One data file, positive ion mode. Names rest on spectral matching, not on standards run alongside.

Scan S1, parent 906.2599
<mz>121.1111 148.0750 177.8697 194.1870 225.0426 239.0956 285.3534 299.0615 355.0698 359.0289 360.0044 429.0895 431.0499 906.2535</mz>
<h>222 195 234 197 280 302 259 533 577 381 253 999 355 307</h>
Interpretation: Unknown. It comes off at 16.0 min.

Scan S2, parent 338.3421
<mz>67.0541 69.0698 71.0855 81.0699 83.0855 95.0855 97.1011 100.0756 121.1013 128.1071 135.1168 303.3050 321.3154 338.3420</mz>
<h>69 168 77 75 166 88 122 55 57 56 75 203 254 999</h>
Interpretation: Tentative: FA 22:1 amide (C22H43NO, [M+H]+). Compound class: fatty acid amide. It comes off at 16.8 min.
Peaks:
  m/z 338.3420 C22H44NO+ (precursor)
  m/z 321.3154 C22H41O+
  m/z 303.3050 C22H39+
  m/z 135.1168 C10H15+
  m/z 128.1071 C7H14NO+
  m/z 121.1013 C9H13+
  m/z 100.0756 C5H10NO+
  m/z 97.1011 C7H13+
  m/z 95.0855 C7H11+
  m/z 83.0855 C6H11+
  m/z 81.0699 C6H9+
  m/z 71.0855 C5H11+
  m/z 69.0698 C5H9+
  m/z 67.0541 C5H7+

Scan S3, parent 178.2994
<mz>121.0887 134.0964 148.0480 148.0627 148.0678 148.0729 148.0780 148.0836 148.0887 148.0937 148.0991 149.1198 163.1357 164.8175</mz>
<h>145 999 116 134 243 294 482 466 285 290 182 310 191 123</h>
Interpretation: No annotation. It comes off at 16.6 min.

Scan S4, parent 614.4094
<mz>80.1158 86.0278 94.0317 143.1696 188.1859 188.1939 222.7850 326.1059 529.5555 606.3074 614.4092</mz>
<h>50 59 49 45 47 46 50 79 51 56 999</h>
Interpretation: Not annotated. It comes off at 16.1 min.

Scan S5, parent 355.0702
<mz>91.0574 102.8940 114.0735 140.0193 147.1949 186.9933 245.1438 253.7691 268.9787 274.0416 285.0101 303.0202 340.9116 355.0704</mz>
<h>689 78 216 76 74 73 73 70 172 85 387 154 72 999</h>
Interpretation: No confident match or formula. It comes off at 16.0 min.

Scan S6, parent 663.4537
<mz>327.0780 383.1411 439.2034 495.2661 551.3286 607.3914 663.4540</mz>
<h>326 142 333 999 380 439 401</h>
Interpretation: Tentative: Tris(2,4-di-tert-butylphenyl)phosphate (C42H63O4P, [M+H]+), CC(C)(C)c1ccc(OP(=O)(Oc2ccc(C(C)(C)C)cc2C(C)(C)C)Oc2ccc(C(C)(C)C)cc2C(C)(C)C)c(C(C)(C)C)c1, or a close isomer. (Organic phosphoric acids and derivatives). It comes off at 16.7 min.
Peaks:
  m/z 663.4540 C42H64O4P+ (precursor)
  m/z 607.3914 C38H56O4P+
  m/z 551.3286 C34H48O4P+
  m/z 495.2661 C30H40O4P+
  m/z 439.2034 C26H32O4P+
  m/z 383.1411 C22H24O4P+

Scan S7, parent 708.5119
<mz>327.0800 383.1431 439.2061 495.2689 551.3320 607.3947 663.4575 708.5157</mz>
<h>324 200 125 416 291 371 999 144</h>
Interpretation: No annotation. It comes off at 16.5 min.

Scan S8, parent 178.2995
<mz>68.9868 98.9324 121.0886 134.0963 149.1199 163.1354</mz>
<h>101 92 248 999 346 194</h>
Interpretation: Unknown. It comes off at 16.8 min.

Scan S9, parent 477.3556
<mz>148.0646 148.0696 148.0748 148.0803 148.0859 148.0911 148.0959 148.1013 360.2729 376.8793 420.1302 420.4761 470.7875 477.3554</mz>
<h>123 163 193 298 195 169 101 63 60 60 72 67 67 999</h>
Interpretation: No annotation. It comes off at 16.1 min.

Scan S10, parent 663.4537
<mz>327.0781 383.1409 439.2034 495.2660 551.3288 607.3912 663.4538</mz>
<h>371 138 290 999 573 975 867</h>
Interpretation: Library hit: Tris(2,4-di-tert-butylphenyl)phosphate; C42H63O4P; [M+H]+; CC(C)(C)c1ccc(OP(=O)(Oc2ccc(C(C)(C)C)cc2C(C)(C)C)Oc2ccc(C(C)(C)C)cc2C(C)(C)C)c(C(C)(C)C)c1. Class: Organic phosphoric acids and derivatives. May be an in-source fragment of S7. It comes off at 16.5 min.
Peaks:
  m/z 663.4538 C42H64O4P+ (precursor)
  m/z 607.3912 C38H56O4P+
  m/z 551.3288 C34H48O4P+
  m/z 495.2660 C30H40O4P+
  m/z 439.2034 C26H32O4P+
  m/z 383.1409 C22H24O4P+

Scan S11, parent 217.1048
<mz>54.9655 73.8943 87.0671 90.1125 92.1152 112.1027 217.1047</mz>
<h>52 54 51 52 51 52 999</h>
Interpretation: Unknown. It comes off at 15.9 min.

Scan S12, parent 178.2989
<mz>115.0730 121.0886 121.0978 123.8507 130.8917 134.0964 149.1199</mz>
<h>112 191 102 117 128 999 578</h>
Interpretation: Unassigned. It comes off at 16.3 min.

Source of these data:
Species: Escherichia coli
Acquired on: Orbitrap Fusion Lumos
Study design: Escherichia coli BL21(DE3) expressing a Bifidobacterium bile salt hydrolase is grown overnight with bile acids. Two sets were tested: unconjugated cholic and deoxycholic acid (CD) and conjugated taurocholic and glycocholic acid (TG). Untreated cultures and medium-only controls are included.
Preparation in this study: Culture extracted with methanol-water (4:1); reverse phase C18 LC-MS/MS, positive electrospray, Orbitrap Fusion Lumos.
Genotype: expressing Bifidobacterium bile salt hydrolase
Bile acid set: conjugated (TG)
Method: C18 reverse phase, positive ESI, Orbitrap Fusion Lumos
Strain: BL21(DE3)
Material: bacterial culture
Extract: methanol-water (4:1)
Treatment: taurocholic acid and glycocholic acid
Project: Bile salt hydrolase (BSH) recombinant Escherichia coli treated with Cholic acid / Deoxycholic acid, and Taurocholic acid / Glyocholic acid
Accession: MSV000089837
